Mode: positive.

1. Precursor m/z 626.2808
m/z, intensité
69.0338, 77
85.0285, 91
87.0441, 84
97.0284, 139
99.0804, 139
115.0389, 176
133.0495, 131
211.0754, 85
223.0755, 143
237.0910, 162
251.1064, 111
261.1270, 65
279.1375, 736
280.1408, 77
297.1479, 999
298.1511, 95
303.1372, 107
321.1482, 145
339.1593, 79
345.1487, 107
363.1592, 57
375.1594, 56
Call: Ion C30H44NO13+, likely [M+NH4]+ of C30H40O13; structure open. Confidence 0.99. Retention 142 s.
Peak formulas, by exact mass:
- 69.0338: C4H5O+
- 85.0285: C4H5O2+
- 87.0441: C4H7O2+
- 97.0284: C5H5O2+
- 99.0804: C6H11O+
- 115.0389: C5H7O3+
- 133.0495: C5H9O4+
- 211.0754: C14H11O2+
- 223.0755: C15H11O2+
- 237.0910: C16H13O2+
- 251.1064: C17H15O2+
- 261.1270: C19H17O+
- 279.1375: C19H19O2+
- 297.1479: C19H21O3+
- 303.1372: C21H19O2+
- 321.1482: C21H21O3+
- 339.1593: C21H23O4+

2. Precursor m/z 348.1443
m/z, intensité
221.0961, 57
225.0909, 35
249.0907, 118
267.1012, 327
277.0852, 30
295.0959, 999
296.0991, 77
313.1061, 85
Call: Ion C18H22NO6+, likely [M+NH4]+ of C18H18O6; structure open. Confidence 0.97. Retention 144 s.
Possible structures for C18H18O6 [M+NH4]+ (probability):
- O=C(O)CCc1ccc(O)c(-c2cc(CCC(=O)O)ccc2O)c1: 0.09
- 2,2-bis(3-hydroxyphenyl)hexanedioic acid, O=C(O)CCCC(C(=O)O)(c1cccc(O)c1)c1cccc(O)c1: 0.04
- O=C(O)CCc1cccc(O)c1-c1c(O)cccc1CCC(=O)O (in silico): 0.03
- something else: 0.84
Peak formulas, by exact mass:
- 221.0961: C16H13O+ loss of C2H9NO5
- 249.0907: C17H13O2+ loss of CH9NO4
- 267.1012: C17H15O3+ loss of CH7NO3
- 295.0959: C18H15O4+ loss of 2 H2O + NH3
- 313.1061: C18H17O5+ loss of H2O + NH3

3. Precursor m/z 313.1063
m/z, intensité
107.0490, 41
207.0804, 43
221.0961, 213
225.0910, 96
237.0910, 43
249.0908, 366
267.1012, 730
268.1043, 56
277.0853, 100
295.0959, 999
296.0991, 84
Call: Ion C18H17O5+, likely [M+H]+ of C18H16O5; structure open. Confidence 0.88. Retention 145 s.
Peak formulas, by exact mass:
- 107.0490: C7H7O+
- 207.0804: C15H11O+ loss of C3H6O4
- 221.0961: C16H13O+ loss of C2H4O4
- 225.0910: C15H13O2+ loss of C3H4O3
- 237.0910: C16H13O2+ loss of C2H4O3
- 249.0908: C17H13O2+ loss of CH2O2 + H2O
- 267.1012: C17H15O3+ loss of CH2O2
- 277.0853: C18H13O3+ loss of 2 H2O
- 295.0959: C18H15O4+ loss of H2O

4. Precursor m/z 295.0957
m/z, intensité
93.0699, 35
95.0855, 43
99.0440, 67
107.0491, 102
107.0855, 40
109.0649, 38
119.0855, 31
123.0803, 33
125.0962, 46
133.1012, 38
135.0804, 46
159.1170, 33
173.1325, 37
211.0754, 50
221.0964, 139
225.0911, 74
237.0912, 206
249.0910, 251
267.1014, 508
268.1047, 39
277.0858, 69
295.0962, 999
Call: Composition C18H15O4+; not identified further. Confidence 1.00. Retention 145 s.
Peak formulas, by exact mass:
- 93.0699: C7H9+
- 99.0440: C5H7O2+ loss of C13H8O2
- 107.0491: C7H7O+ loss of C11H8O3
- 109.0649: C7H9O+ loss of C11H6O3
- 211.0754: C14H11O2+ loss of C4H4O2
- 221.0964: C16H13O+ loss of C2H2O3
- 225.0911: C15H13O2+ loss of C3H2O2
- 237.0912: C16H13O2+ loss of C2H2O2
- 249.0910: C17H13O2+ loss of CH2O2
- 267.1014: C17H15O3+ loss of CO
- 277.0858: C18H13O3+ loss of H2O
- 295.0962: C18H15O4+ precursor

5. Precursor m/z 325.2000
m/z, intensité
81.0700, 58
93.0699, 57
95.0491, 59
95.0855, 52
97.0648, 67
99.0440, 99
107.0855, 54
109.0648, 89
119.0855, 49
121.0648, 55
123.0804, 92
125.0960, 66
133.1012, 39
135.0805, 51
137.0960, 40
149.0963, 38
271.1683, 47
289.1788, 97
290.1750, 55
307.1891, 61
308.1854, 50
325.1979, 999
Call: Unassigned. Retention 146 s.

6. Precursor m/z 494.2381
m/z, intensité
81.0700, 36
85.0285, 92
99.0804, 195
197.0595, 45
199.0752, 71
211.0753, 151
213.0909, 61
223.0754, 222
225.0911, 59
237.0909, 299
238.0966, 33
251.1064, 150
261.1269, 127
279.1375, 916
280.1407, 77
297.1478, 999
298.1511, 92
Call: Ion C25H36NO9+, likely [M+NH4]+ of C25H32O9; structure open. Confidence 0.99. Retention 146 s.
Peak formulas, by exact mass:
- 85.0285: C4H5O2+
- 99.0804: C6H11O+
- 197.0595: C13H9O2+
- 199.0752: C13H11O2+
- 211.0753: C14H11O2+
- 213.0909: C14H13O2+
- 223.0754: C15H11O2+
- 225.0911: C15H13O2+
- 237.0909: C16H13O2+
- 251.1064: C17H15O2+
- 261.1269: C19H17O+
- 297.1478: C19H21O3+ loss of C6H15NO6

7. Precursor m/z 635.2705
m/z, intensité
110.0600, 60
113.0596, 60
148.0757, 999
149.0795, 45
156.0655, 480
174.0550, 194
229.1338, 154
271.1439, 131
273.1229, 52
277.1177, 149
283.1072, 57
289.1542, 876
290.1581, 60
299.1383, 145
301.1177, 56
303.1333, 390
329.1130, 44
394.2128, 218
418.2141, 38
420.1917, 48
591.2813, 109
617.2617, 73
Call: Ion C33H39N4O9+, likely [M+H]+ of C33H38N4O9; structure open. Confidence 0.98. Retention 147 s.
Peak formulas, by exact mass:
- 110.0600: C6H8NO+
- 113.0596: C6H9O2+
- 148.0757: C9H10NO+
- 156.0655: C7H10NO3+
- 174.0550: C10H8NO2+
- 229.1338: C14H17N2O+
- 271.1439: C16H19N2O2+
- 273.1229: C15H17N2O3+
- 277.1177: C14H17N2O4+
- 283.1072: C16H15N2O3+
- 289.1542: C16H21N2O3+
- 299.1383: C17H19N2O3+
- 301.1177: C16H17N2O4+
- 303.1333: C16H19N2O4+
- 329.1130: C17H17N2O5+
- 394.2128: C23H28N3O3+
- 420.1917: C24H26N3O4+
- 591.2813: C32H39N4O7+ loss of CO2
- 617.2617: C33H37N4O8+ loss of H2O

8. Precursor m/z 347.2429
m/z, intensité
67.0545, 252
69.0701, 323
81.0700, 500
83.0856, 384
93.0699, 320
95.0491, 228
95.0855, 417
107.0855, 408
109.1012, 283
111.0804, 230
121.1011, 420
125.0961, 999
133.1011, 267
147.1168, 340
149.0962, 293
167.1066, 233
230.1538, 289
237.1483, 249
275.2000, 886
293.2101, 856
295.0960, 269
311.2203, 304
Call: Ion C18H35O6+, likely [M+H]+ of C18H34O6; structure open. Confidence 0.92. Retention 147 s.
Peak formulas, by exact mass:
- 67.0545: C5H7+
- 69.0701: C5H9+
- 81.0700: C6H9+
- 83.0856: C6H11+
- 93.0699: C7H9+
- 95.0491: C6H7O+
- 95.0855: C7H11+
- 107.0855: C8H11+
- 109.1012: C8H13+
- 111.0804: C7H11O+
- 121.1011: C9H13+
- 125.0961: C8H13O+
- 133.1011: C10H13+
- 147.1168: C11H15+
- 149.0962: C10H13O+ loss of C8H22O5
- 167.1066: C10H15O2+ loss of C8H20O4
- 275.2000: C18H27O2+ loss of H8O4
- 293.2101: C18H29O3+ loss of 3 H2O
- 311.2203: C18H31O4+ loss of 2 H2O

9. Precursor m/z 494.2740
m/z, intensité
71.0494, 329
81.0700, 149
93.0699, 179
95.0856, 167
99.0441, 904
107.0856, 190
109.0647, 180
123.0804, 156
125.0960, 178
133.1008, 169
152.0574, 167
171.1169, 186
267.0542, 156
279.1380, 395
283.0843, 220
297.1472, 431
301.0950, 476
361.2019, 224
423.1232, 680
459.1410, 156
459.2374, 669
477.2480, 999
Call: Composition C26H40NO8+; not identified further. Another ion of the same compound would help confirm this. Confidence 0.90. Retention 150 s.
Peak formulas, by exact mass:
- 71.0494: C4H7O+
- 81.0700: C6H9+
- 93.0699: C7H9+
- 95.0856: C7H11+
- 99.0441: C5H7O2+
- 107.0856: C8H11+
- 109.0647: C7H9O+
- 123.0804: C8H11O+
- 125.0960: C8H13O+
- 133.1008: C10H13+
- 171.1169: C13H15+
- 267.0542: C15H9NO4+•
- 361.2019: C21H29O5+ loss of C5H11NO3
- 459.2374: C26H35O7+ loss of H2O + NH3
- 477.2480: C26H37O8+ loss of NH3

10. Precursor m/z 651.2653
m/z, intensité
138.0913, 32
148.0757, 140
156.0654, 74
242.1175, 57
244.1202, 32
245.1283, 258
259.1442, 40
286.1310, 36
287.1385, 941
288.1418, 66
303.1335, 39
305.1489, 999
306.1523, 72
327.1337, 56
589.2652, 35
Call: No confident match or formula. Retention 150 s.

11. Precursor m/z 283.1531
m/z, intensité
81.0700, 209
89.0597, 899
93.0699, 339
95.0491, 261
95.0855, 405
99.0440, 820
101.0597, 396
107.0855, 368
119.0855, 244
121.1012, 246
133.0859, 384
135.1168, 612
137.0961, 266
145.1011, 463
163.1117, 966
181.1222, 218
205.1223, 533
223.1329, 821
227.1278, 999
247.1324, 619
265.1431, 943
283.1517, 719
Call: Unknown. Retention 152 s.

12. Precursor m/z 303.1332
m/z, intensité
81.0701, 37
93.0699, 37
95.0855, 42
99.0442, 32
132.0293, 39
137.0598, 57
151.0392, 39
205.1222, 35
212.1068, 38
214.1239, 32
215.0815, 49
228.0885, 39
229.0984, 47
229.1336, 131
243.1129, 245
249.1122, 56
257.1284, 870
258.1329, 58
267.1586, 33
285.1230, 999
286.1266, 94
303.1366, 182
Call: Composition C16H19N2O4+; not identified further. Confidence 1.00. Retention 153 s.
Peak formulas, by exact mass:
- 95.0855: C7H11+
- 137.0598: C8H9O2+ loss of C8H10N2O2
- 215.0815: C12H11N2O2+ loss of C4H8O2
- 229.0984: C13H13N2O2+ loss of C3H6O2
- 229.1336: C14H17N2O+ loss of C2H2O3
- 243.1129: C14H15N2O2+ loss of C2H4O2
- 249.1122: C14H17O4+ loss of C2H2N2
- 257.1284: C15H17N2O2+ loss of CH2O2
- 285.1230: C16H17N2O3+ loss of H2O
- 303.1366: C16H19N2O4+ precursor

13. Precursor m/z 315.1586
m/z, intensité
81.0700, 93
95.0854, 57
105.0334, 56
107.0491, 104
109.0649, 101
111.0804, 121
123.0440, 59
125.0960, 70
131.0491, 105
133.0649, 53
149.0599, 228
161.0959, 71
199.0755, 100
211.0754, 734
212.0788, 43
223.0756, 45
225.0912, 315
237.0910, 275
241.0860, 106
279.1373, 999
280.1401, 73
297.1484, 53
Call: Composition C19H23O4+; not identified further. Confidence 1.00. Retention 154 s.
Peak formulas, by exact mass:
- 81.0700: C6H9+
- 95.0854: C7H11+
- 105.0334: C7H5O+
- 107.0491: C7H7O+
- 109.0649: C7H9O+
- 111.0804: C7H11O+
- 123.0440: C7H7O2+ loss of C12H16O2
- 125.0960: C8H13O+ loss of C11H10O3
- 131.0491: C9H7O+ loss of C10H16O3
- 133.0649: C9H9O+ loss of C10H14O3
- 149.0599: C9H9O2+ loss of C10H14O2
- 161.0959: C11H13O+ loss of C8H10O3
- 199.0755: C13H11O2+ loss of C6H12O2
- 211.0754: C14H11O2+ loss of C5H12O2
- 225.0912: C15H13O2+ loss of C4H10O2
- 237.0910: C16H13O2+ loss of C3H10O2
- 241.0860: C15H13O3+ loss of C4H10O
- 279.1373: C19H19O2+ loss of 2 H2O
- 297.1484: C19H21O3+ loss of H2O

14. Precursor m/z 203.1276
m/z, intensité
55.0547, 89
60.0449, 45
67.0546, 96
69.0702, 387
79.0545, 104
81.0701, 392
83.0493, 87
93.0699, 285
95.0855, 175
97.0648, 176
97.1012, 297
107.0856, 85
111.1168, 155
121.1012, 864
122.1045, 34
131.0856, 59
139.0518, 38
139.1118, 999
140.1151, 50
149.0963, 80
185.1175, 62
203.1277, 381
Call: [M+H]+, C10H18O4, O=C(O)CCCCCCCCC(=O)O, Sebacic acid [level 2] Shorthand FA 10:1;O2. Retention 159 s.
Peak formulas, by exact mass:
- 55.0547: C4H7+ loss of C6H12O4
- 67.0546: C5H7+ loss of C5H12O4
- 69.0702: C5H9+ loss of C5H10O4
- 79.0545: C6H7+ loss of C4H12O4
- 81.0701: C6H9+ loss of C4H10O4
- 83.0493: C5H7O+ loss of C5H12O3
- 93.0699: C7H9+ loss of C3H10O4
- 95.0855: C7H11+ loss of C3H8O4
- 97.0648: C6H9O+ loss of C4H10O3
- 97.1012: C7H13+ loss of C3H6O4
- 107.0856: C8H11+ loss of C2H8O4
- 111.1168: C8H15+ loss of C2H4O4
- 121.1012: C9H13+ loss of CH6O4
- 131.0856: C10H11+ loss of H8O4
- 139.1118: C9H15O+ loss of CH2O2 + H2O
- 149.0963: C10H13O+ loss of 3 H2O
- 203.1277: C10H19O4+ precursor

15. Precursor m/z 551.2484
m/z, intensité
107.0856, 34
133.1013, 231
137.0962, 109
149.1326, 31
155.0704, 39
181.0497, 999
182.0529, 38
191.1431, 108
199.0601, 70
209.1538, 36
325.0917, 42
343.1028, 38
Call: Ion C28H39O11+, likely [M+H]+ of C28H38O11; structure open. Confidence 0.97. Retention 160 s.
Possible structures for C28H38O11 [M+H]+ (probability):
- COc1cc(C(=O)OCC2OC(OC(C)C=CC3C(C)=CC(=O)CC3(C)C)C(O)C(O)C2O)cc(OC)c1O (in silico): 0.22
- something else: 0.78
Peak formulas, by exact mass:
- 133.1013: C10H13+
- 137.0962: C9H13O+
- 181.0497: C9H9O4+
- 191.1431: C13H19O+
- 199.0601: C9H11O5+
- 325.0917: C15H17O8+

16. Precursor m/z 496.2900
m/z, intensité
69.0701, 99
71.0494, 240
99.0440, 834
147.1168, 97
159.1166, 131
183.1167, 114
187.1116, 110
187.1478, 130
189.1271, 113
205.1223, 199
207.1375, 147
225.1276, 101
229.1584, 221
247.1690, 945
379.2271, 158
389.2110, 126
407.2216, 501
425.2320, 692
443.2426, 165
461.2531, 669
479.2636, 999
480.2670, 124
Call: Ion C26H42NO8+, likely [M+NH4]+ of C26H38O8; structure open. Confidence 0.98. Retention 166 s.
Peak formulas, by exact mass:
- 69.0701: C5H9+
- 71.0494: C4H7O+
- 99.0440: C5H7O2+
- 147.1168: C11H15+
- 159.1166: C12H15+
- 183.1167: C14H15+
- 187.1116: C13H15O+
- 187.1478: C14H19+
- 189.1271: C13H17O+
- 205.1223: C13H17O2+
- 207.1375: C13H19O2+
- 225.1276: C16H17O+
- 229.1584: C16H21O+
- 247.1690: C16H23O2+
- 379.2271: C25H31O3+ loss of CH11NO5
- 407.2216: C26H31O4+ loss of H11NO4
- 425.2320: C26H33O5+ loss of H9NO3
- 443.2426: C26H35O6+ loss of 2 H2O + NH3
- 461.2531: C26H37O7+ loss of H2O + NH3
- 479.2636: C26H39O8+ loss of NH3

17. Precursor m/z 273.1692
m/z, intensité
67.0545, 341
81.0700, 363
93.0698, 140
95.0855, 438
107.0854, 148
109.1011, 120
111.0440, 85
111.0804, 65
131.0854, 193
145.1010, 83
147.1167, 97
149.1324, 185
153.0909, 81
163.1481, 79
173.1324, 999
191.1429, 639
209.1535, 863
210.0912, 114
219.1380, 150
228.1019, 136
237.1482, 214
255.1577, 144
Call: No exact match. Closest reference: a known compound, O=C(O)CCCCCCCCCCC(=O)CCCCC(=O)O ([M+H]+ 315.2166), shifted by -42.0470 (-C3H6). 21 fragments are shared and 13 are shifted. That gives C14H24O5 ([M+H]+). Treat the relationship as a lead only. Retention 168 s.
Peak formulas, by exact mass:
- 67.0545: C5H7+
- 81.0700: C6H9+ loss of C8H16O5
- 93.0698: C7H9+ loss of C7H16O5
- 95.0855: C7H11+ loss of C7H14O5
- 107.0854: C8H11+ loss of C6H14O5
- 109.1011: C8H13+ loss of C6H12O5
- 111.0804: C7H11O+ loss of C7H14O4
- 131.0854: C10H11+ loss of C4H14O5
- 145.1010: C11H13+ loss of C3H12O5
- 147.1167: C11H15+ loss of C3H10O5
- 149.1324: C11H17+ loss of C3H8O5
- 153.0909: C9H13O2+ loss of C5H12O3
- 173.1324: C13H17+ loss of CH8O5
- 191.1429: C13H19O+ loss of CH6O4
- 209.1535: C13H21O2+ loss of CH2O2 + H2O
- 219.1380: C14H19O2+ loss of 3 H2O
- 237.1482: C14H21O3+ loss of 2 H2O
- 255.1577: C14H23O4+ loss of H2O

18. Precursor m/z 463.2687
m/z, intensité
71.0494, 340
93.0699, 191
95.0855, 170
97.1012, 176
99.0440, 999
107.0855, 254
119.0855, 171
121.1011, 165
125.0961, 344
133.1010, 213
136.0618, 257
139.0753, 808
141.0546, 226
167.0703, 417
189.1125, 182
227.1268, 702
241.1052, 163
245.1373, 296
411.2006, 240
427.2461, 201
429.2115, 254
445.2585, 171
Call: Composition C26H39O7+; not identified further. Confidence 0.94. Retention 170 s.
Peak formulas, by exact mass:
- 71.0494: C4H7O+
- 93.0699: C7H9+
- 95.0855: C7H11+
- 97.1012: C7H13+
- 99.0440: C5H7O2+
- 107.0855: C8H11+
- 119.0855: C9H11+
- 121.1011: C9H13+
- 125.0961: C8H13O+
- 133.1010: C10H13+
- 139.0753: C8H11O2+
- 141.0546: C7H9O3+
- 167.0703: C9H11O3+
- 189.1125: C9H17O4+
- 227.1268: C12H19O4+
- 245.1373: C12H21O5+
- 427.2461: C26H35O5+ loss of 2 H2O
- 445.2585: C26H37O6+ loss of H2O

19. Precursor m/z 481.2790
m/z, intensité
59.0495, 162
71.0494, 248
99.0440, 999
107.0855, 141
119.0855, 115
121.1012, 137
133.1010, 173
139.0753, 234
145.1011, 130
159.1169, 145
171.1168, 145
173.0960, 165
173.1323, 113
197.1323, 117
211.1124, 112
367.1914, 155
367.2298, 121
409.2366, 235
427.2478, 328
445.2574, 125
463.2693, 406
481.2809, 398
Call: Ion C26H41O8+, likely [M+H]+ of C26H40O8; structure open. Confidence 0.80. Retention 170 s.
Peak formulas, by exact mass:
- 59.0495: C3H7O+
- 71.0494: C4H7O+
- 99.0440: C5H7O2+
- 107.0855: C8H11+
- 119.0855: C9H11+
- 121.1012: C9H13+
- 133.1010: C10H13+
- 139.0753: C8H11O2+
- 145.1011: C11H13+
- 159.1169: C12H15+
- 171.1168: C13H15+
- 173.0960: C12H13O+
- 173.1323: C13H17+
- 197.1323: C15H17+
- 211.1124: C15H15O+
- 367.1914: C23H27O4+ loss of C3H14O4
- 409.2366: C26H33O4+ loss of H8O4
- 427.2478: C26H35O5+ loss of 3 H2O
- 445.2574: C26H37O6+ loss of 2 H2O
- 463.2693: C26H39O7+ loss of H2O
- 481.2809: C26H41O8+ precursor

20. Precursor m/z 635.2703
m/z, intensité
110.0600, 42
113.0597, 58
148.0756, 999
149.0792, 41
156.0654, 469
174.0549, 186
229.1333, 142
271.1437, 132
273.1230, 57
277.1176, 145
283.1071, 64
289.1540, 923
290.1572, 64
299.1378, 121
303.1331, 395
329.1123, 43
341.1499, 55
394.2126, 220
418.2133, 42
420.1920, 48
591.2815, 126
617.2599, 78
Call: Ion C33H39N4O9+, likely [M+H]+ of C33H38N4O9; structure open. Class: Tetrapyrroles and derivatives. Confidence 0.98. Retention 172 s.
Peak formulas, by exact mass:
- 110.0600: C6H8NO+
- 113.0597: C6H9O2+
- 148.0756: C9H10NO+
- 156.0654: C7H10NO3+
- 174.0549: C10H8NO2+
- 229.1333: C14H17N2O+
- 271.1437: C16H19N2O2+
- 273.1230: C15H17N2O3+
- 277.1176: C14H17N2O4+
- 283.1071: C16H15N2O3+
- 289.1540: C16H21N2O3+
- 299.1378: C17H19N2O3+
- 303.1331: C16H19N2O4+
- 329.1123: C17H17N2O5+
- 341.1499: C19H21N2O4+
- 394.2126: C23H28N3O3+
- 418.2133: C25H28N3O3+
- 420.1920: C24H26N3O4+
- 591.2815: C32H39N4O7+ loss of CO2
- 617.2599: C33H37N4O8+ loss of H2O

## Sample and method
Source given for the study: environmental samples
Instrument: Q Exactive
Preparation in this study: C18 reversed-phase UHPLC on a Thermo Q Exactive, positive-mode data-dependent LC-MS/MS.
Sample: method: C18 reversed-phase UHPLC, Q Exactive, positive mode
Project: EMP 500 Metabolomics
Accession: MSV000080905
